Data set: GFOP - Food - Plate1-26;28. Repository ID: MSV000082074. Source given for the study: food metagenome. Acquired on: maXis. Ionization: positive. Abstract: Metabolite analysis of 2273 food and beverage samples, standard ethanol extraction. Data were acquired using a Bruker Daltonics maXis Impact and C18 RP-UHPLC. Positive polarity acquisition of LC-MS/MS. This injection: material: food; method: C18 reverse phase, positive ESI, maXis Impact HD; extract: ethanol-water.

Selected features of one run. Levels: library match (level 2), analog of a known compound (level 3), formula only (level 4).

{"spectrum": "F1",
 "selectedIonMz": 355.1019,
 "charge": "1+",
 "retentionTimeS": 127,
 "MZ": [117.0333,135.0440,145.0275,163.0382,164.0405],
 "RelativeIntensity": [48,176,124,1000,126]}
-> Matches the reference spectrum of Chlorogenic Acid. Formula C16H18O9, ion [M+H]+, structure O=C(C=Cc1ccc(O)c(O)c1)OC1CC(O)(C(=O)O)CC(O)C1O. Ambiguous: Cryptochlorogenic acid (O=C(C=Cc1ccc(O)c(O)c1)OC1C(O)CC(O)(C(=O)O)CC1O) fits too. Class: Organic oxygen compounds / Organooxygen compounds.
Peak formulas, by exact mass: 163.0382 C9H7O3+; 145.0275 C9H5O2+; 135.0440 C8H7O2+; 117.0333 C8H5O+

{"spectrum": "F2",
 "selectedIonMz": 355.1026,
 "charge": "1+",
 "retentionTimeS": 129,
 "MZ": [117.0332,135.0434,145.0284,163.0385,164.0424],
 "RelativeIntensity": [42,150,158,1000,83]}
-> Neutral formula C16H18O9 ([M+H]+); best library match Chlorogenic Acid, SMILES O=C(C=Cc1ccc(O)c(O)c1)OC1CC(O)(C(=O)O)CC(O)C1O. The spectrum does not separate it from Cryptochlorogenic acid (O=C(C=Cc1ccc(O)c(O)c1)OC1C(O)CC(O)(C(=O)O)CC1O).
Peak formulas, by exact mass: 163.0385 C9H7O3+; 145.0284 C9H5O2+; 135.0434 C8H7O2+; 117.0332 C8H5O+

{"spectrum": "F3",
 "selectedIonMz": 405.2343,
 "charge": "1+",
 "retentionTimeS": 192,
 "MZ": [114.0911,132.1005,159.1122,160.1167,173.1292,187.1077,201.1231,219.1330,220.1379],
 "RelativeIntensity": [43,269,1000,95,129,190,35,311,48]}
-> Ion C17H33N4O7+, likely [M+H]+ of C17H32N4O7; structure open. Confidence 0.99.
Structure candidates for C17H32N4O7 [M+H]+, most likely first: CC(C)CC(NC(=O)C(CO)NC(=O)C(NC(=O)C(N)CO)C(C)C)C(=O)O (in silico) (0.16); CCC(C)C(NC(=O)C(CO)NC(=O)C(NC(=O)C(N)CO)C(C)C)C(=O)O (in silico) (0.06); none of these (0.78)
Peak formulas, by exact mass: 219.1330 C9H19N2O4+; 187.1077 C8H15N2O3+; 159.1122 C7H15N2O2+; 114.0911 C6H12NO+

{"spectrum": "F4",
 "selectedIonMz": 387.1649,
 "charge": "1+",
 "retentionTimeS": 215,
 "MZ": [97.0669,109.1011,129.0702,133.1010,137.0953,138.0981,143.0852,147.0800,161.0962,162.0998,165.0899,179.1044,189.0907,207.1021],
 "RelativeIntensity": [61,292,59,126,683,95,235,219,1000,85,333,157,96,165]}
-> The ion is C18H27O9+. Confidence 1.00.
Peak formulas, by exact mass: 207.1021 C12H15O3+; 189.0907 C12H13O2+; 165.0899 C10H13O2+; 161.0962 C11H13O+; 147.0800 C10H11O+; 143.0852 C11H11+; 137.0953 C9H13O+; 133.1010 C10H13+; 129.0702 C10H9+; 109.1011 C8H13+

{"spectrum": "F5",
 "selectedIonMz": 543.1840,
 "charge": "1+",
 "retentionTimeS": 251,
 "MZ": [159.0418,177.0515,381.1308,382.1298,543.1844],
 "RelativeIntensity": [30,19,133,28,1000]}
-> The ion is C26H32NaO11+. Confidence 0.98.
Peak formulas, by exact mass: 543.1844 C26H32NaO11+ (precursor); 381.1308 C20H22NaO6+; 177.0515 C8H10NaO3+; 159.0418 C8H8NaO2+

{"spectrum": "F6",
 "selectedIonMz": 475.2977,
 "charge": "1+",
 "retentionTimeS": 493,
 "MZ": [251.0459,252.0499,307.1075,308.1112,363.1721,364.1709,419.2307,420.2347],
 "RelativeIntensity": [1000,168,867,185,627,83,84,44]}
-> Ion C28H44O4P+, likely [M+H]+ of C28H43O4P; structure open. Confidence 0.90.
Structure candidates for C28H43O4P [M+H]+, most likely first: bis(2,4-ditert-butylphenyl) hydrogen phosphate, CC(C)(C)c1ccc(OP(=O)(O)Oc2ccc(C(C)(C)C)cc2C(C)(C)C)c(C(C)(C)C)c1 (0.30); bis(2,6-ditert-butylphenyl) hydrogen phosphate, CC(C)(C)c1cccc(C(C)(C)C)c1OP(=O)(O)Oc1c(C(C)(C)C)cccc1C(C)(C)C (0.07); CC(C)(C)CC(C)(C)c1ccc(OP(=O)(O)Oc2ccc(C(C)(C)CC(C)(C)C)cc2)cc1 (0.04); bis(3,5-ditert-butylphenyl) hydrogen phosphate, CC(C)(C)c1cc(OP(=O)(O)Oc2cc(C(C)(C)C)cc(C(C)(C)C)c2)cc(C(C)(C)C)c1 (0.03); none of these (0.56)
Peak formulas, by exact mass: 363.1721 C20H28O4P+; 307.1075 C16H20O4P+; 251.0459 C12H12O4P+

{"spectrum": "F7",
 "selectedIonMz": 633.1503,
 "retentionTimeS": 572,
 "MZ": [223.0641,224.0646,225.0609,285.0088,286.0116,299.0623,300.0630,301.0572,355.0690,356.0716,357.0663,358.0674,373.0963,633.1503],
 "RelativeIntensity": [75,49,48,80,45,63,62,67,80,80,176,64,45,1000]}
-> No confident match or formula.

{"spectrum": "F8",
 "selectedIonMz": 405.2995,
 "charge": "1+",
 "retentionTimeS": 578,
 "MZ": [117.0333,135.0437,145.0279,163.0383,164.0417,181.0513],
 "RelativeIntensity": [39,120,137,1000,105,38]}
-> Ion C25H41O4+, likely [M+H]+ of C25H40O4; structure open. Likely class: Cinnamic acids and derivatives. Confidence 0.93.
Structure candidates for C25H40O4 [M+H]+, most likely first: hexadecyl 3-(3,4-dihydroxyphenyl)prop-2-enoate, CCCCCCCCCCCCCCCCOC(=O)C=Cc1ccc(O)c(O)c1 (0.46); 3-[3,4-di(octan-2-yloxy)phenyl]prop-2-enoic acid, CCCCCCC(C)Oc1ccc(C=CC(=O)O)cc1OC(C)CCCCCC (0.03); none of these (0.51)
Peak formulas, by exact mass: 163.0383 C9H7O3+; 145.0279 C9H5O2+; 135.0437 C8H7O2+

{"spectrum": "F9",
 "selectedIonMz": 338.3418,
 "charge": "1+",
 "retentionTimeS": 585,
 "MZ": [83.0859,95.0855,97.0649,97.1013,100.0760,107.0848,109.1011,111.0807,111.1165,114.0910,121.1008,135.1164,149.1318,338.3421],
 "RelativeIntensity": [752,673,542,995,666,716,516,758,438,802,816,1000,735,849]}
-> FA 22:1 amide, C22H43NO, [M+H]+ (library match). (fatty acid amide).
Peak formulas, by exact mass: 338.3421 C22H44NO+ (precursor); 149.1318 C11H17+; 135.1164 C10H15+; 121.1008 C9H13+; 114.0910 C6H12NO+; 111.1165 C8H15+; 111.0807 C7H11O+; 109.1011 C8H13+; 107.0848 C8H11+; 100.0760 C5H10NO+; 97.1013 C7H13+; 97.0649 C6H9O+; 95.0855 C7H11+; 83.0859 C6H11+

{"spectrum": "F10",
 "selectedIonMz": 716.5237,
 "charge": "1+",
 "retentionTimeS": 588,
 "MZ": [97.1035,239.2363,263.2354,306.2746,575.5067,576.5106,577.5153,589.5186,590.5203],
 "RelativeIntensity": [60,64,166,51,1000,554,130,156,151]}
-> Lipid: PE 34:2 (C39H74NO8P, [M+H]+). Only the total of carbons and double bonds is known.
Peak formulas, by exact mass: 589.5186 C38H69O4+; 576.5106 C33H71NO4P+; 263.2354 C18H31O+; 239.2363 C16H31O+

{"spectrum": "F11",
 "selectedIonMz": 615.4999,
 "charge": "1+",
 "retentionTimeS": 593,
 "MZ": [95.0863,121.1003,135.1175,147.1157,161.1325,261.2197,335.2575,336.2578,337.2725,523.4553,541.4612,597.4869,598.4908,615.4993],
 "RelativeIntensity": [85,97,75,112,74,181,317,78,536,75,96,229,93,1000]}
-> Tentative composition C39H67O5+.
Peak formulas, by exact mass: 615.4993 C39H67O5+ (precursor); 597.4869 C39H65O4+ (H2O lost); 541.4612 C36H61O3+ (C3H6O2 lost); 337.2725 C21H37O3+; 335.2575 C21H35O3+; 261.2197 C18H29O+; 161.1325 C12H17+; 147.1157 C11H15+; 135.1175 C10H15+; 121.1003 C9H13+; 95.0863 C7H11+

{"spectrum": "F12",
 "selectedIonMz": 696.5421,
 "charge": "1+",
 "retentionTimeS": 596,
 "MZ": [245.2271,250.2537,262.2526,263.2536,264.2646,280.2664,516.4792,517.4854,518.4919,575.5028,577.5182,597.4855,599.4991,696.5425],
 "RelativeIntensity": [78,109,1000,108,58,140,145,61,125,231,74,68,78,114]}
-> Ion C40H74NO8+, likely [M+H]+ of C40H73NO8; structure open. Likely class: Sphingolipids. Confidence 0.96.
Peak formulas, by exact mass: 696.5425 C40H74NO8+ (precursor); 599.4991 C39H67O4+ (CH7NO4 lost); 597.4855 C39H65O4+ (CH9NO4 lost); 577.5182 C37H69O4+; 575.5028 C37H67O4+; 518.4919 C34H64NO2+; 516.4792 C34H62NO2+; 262.2526 C18H32N+; 250.2537 C17H32N+; 245.2271 C18H29+

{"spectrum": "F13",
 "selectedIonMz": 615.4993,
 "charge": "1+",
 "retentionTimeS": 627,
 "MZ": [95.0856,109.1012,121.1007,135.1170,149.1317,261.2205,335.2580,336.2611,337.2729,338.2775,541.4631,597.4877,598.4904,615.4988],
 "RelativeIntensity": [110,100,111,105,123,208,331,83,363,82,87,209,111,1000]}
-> Tentative composition C39H67O5+.
Peak formulas, by exact mass: 615.4988 C39H67O5+ (precursor); 597.4877 C39H65O4+ (H2O lost); 541.4631 C36H61O3+ (C3H6O2 lost); 337.2729 C21H37O3+; 335.2580 C21H35O3+; 261.2205 C18H29O+; 149.1317 C11H17+; 135.1170 C10H15+; 121.1007 C9H13+; 109.1012 C8H13+; 95.0856 C7H11+

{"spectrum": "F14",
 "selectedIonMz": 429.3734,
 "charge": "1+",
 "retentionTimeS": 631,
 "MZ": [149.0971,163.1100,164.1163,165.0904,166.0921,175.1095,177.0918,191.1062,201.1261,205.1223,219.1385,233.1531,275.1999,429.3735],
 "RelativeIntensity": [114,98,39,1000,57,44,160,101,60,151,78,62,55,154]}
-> The ion is C29H49O2+. Confidence 0.99.
Structure candidates, most likely first: Cc1c(C)c2c(c(C)c1O)C=CC(C)(CCCC(C)CCCC(C)CCCC(C)C)O2 as [M+H]+ (0.12); Tocopherylquinone, CC1=C(C)C(=O)C(CCC(C)(O)CCCC(C)CCCC(C)CCCC(C)C)=C(C)C1=O as [M+H-H2O]+ (0.09); Cc1c(C)c2c(c(C)c1O)CCC(C)(CCCC(C)CCCC(C)CCCC(C)(C)O)O2 as [M+H-H2O]+ (0.04); 13-hydroxy-alpha-tocopherol, Cc1c(C)c2c(c(C)c1O)CCC(C)(CCCC(C)CCCC(C)CCCC(C)CO)O2 as [M+H-H2O]+ (0.03); none of these (0.72)
Peak formulas, by exact mass: 429.3735 C29H49O2+ (precursor); 275.1999 C18H27O2+; 233.1531 C15H21O2+; 219.1385 C14H19O2+; 205.1223 C13H17O2+; 201.1261 C14H17O+; 191.1062 C12H15O2+; 165.0904 C10H13O2+

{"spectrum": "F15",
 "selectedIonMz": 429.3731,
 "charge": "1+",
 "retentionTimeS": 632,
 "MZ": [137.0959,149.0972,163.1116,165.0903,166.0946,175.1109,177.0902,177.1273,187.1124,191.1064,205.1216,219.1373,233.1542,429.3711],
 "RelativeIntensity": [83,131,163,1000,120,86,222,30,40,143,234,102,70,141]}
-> The ion is C29H49O2+. Confidence 0.99.
Structure candidates, most likely first: Cc1c(C)c2c(c(C)c1O)C=CC(C)(CCCC(C)CCCC(C)CCCC(C)C)O2 as [M+H]+ (0.12); Tocopherylquinone, CC1=C(C)C(=O)C(CCC(C)(O)CCCC(C)CCCC(C)CCCC(C)C)=C(C)C1=O as [M+H-H2O]+ (0.09); Cc1c(C)c2c(c(C)c1O)CCC(C)(CCCC(C)CCCC(C)CCCC(C)(C)O)O2 as [M+H-H2O]+ (0.04); 13-hydroxy-alpha-tocopherol, Cc1c(C)c2c(c(C)c1O)CCC(C)(CCCC(C)CCCC(C)CCCC(C)CO)O2 as [M+H-H2O]+ (0.03); none of these (0.72)
Peak formulas, by exact mass: 429.3711 C29H49O2+ (precursor); 233.1542 C15H21O2+; 219.1373 C14H19O2+; 205.1216 C13H17O2+; 191.1064 C12H15O2+; 177.0902 C11H13O2+; 175.1109 C12H15O+; 165.0903 C10H13O2+; 163.1116 C11H15O+; 137.0959 C9H13O+

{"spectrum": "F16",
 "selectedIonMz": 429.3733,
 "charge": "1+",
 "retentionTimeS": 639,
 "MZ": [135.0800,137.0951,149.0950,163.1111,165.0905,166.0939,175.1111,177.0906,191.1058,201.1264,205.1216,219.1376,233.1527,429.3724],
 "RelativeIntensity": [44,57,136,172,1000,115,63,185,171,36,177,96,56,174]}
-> The ion is C29H49O2+. Likely class: Prenol lipids. Confidence 0.99.
Peak formulas, by exact mass: 429.3724 C29H49O2+ (precursor); 233.1527 C15H21O2+; 219.1376 C14H19O2+; 205.1216 C13H17O2+; 191.1058 C12H15O2+; 177.0906 C11H13O2+; 175.1111 C12H15O+; 165.0905 C10H13O2+; 163.1111 C11H15O+; 149.0950 C10H13O+; 137.0951 C9H13O+; 135.0800 C9H11O+

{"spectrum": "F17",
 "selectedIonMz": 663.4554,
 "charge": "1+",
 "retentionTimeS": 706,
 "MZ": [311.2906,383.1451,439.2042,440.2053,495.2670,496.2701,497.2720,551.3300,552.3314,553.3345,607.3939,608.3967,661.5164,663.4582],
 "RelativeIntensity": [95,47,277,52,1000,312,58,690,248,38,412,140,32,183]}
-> [M+H]+, C42H63O4P, CC(C)(C)c1ccc(OP(=O)(Oc2ccc(C(C)(C)C)cc2C(C)(C)C)Oc2ccc(C(C)(C)C)cc2C(C)(C)C)c(C(C)(C)C)c1, Tris(2,4-di-tert-butylphenyl)phosphate [level 2].
Peak formulas, by exact mass: 663.4582 C42H64O4P+ (precursor); 551.3300 C34H48O4P+; 495.2670 C30H40O4P+; 439.2042 C26H32O4P+
